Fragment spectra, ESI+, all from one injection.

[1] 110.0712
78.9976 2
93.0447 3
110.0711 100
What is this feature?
Ion C5H8N3+, likely [M+H]+ of C5H7N3; structure open. Retention time: 600 s.
Possible structures for C5H7N3 [M+H]+ (probability): 3,4-diaminopyridine, N=c1cc[nH]cc1N: 0.08 | 2-amino-4-methylpyrimidine, Cc1ccnc(N)n1: 0.04 | Brunfelsamidine (Pyrrole-3-carboxamidine), NC(N)=C1C=CN=C1: 0.03 | other: 0.85
Assigned peaks: 110.0711 precursor | 93.0447 C5H5N2+ (NH3 lost)

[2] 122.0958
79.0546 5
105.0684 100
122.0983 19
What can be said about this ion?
Composition C8H12N+; not identified further. Class: Benzene and substituted derivatives. Retention time: 320 s.
Assigned peaks: 105.0684 C8H9+ (NH3 lost) | 79.0546 C6H7+ (C2H5N lost)

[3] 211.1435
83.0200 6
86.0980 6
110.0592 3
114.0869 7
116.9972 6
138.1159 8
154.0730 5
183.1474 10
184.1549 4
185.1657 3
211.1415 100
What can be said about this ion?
No annotation. Retention time: 321 s.

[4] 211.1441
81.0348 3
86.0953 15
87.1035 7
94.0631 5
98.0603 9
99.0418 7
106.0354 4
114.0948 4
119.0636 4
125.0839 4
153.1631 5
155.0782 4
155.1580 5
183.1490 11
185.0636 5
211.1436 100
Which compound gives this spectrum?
Composition C11H19N2O2+; not identified further. Class: Carboxylic acids and derivatives. Retention time: 509 s.
Possible structures for C11H18N2O2 [M+H]+ (probability): Cyclo(proline-leucine), CC(C)CC1NC(=O)C2CCCN2C1=O: 0.13 | CCCCC1NC(=O)C2CCCN2C1=O: 0.10 | other: 0.77
Assigned peaks: 211.1436 precursor | 183.1490 C10H19N2O+ (CO lost) | 98.0603 C5H8NO+ | 86.0953 C5H12N+

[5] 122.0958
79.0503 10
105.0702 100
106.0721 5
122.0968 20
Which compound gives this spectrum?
Composition C8H12N+; not identified further. Class: Benzene and substituted derivatives. Retention time: 286 s.
Assigned peaks: 122.0968 precursor | 105.0702 C8H9+ (NH3 lost)

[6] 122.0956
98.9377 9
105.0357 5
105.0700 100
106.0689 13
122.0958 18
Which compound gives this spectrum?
Composition C8H12N+; not identified further. Retention time: 278 s.
Assigned peaks: 122.0958 precursor | 105.0700 C8H9+ (NH3 lost)

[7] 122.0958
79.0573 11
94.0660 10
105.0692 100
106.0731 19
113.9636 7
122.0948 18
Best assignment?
Composition C8H12N+; not identified further. Class: Benzene and substituted derivatives. Retention time: 285 s.
Assigned peaks: 122.0948 precursor | 105.0692 C8H9+ (NH3 lost) | 94.0660 C6H8N+ (C2H4 lost)

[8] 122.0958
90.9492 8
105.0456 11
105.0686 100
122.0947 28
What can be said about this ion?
Composition C8H12N+; not identified further. Retention time: 276 s.
Assigned peaks: 122.0947 precursor | 105.0686 C8H9+ (NH3 lost)

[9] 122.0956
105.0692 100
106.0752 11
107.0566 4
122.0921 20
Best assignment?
Composition C8H12N+; not identified further. Retention time: 319 s.
Assigned peaks: 105.0692 C8H9+ (NH3 lost)

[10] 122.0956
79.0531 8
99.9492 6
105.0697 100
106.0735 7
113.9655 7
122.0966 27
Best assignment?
Composition C8H12N+; not identified further. Class: Benzene and substituted derivatives. Retention time: 320 s.
Assigned peaks: 122.0966 precursor | 105.0697 C8H9+ (NH3 lost) | 79.0531 C6H7+ (C2H5N lost)

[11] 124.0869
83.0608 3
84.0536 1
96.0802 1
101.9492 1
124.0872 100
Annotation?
Composition C6H10N3+; not identified further. Retention time: 590 s.
Assigned peaks: 124.0872 precursor | 83.0608 C4H7N2+ (C2H3N lost)

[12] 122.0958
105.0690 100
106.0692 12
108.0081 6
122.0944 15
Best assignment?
Composition C8H12N+; not identified further. Retention time: 282 s.
Assigned peaks: 105.0690 C8H9+ (NH3 lost)

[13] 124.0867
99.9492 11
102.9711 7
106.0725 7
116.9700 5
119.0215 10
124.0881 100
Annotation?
No confident match or formula. Retention time: 351 s.

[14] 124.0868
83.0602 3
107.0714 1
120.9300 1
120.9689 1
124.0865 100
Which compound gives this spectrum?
Composition C6H10N3+; not identified further. Retention time: 578 s.
Assigned peaks: 124.0865 precursor | 83.0602 C4H7N2+ (C2H3N lost)

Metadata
Source given for the study: Homo sapiens
Acquired on: maXis
Extract: SPE, 100% methanol elution
Material: culture supernatant
Medium: brain heart infusion broth
Method: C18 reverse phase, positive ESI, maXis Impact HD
Strain: Peptoniphilus lacrimalis DNF00528
Setting: anaerobic
Dataset: HMP cultures full set
Keywords: bacteria, cultures, gut
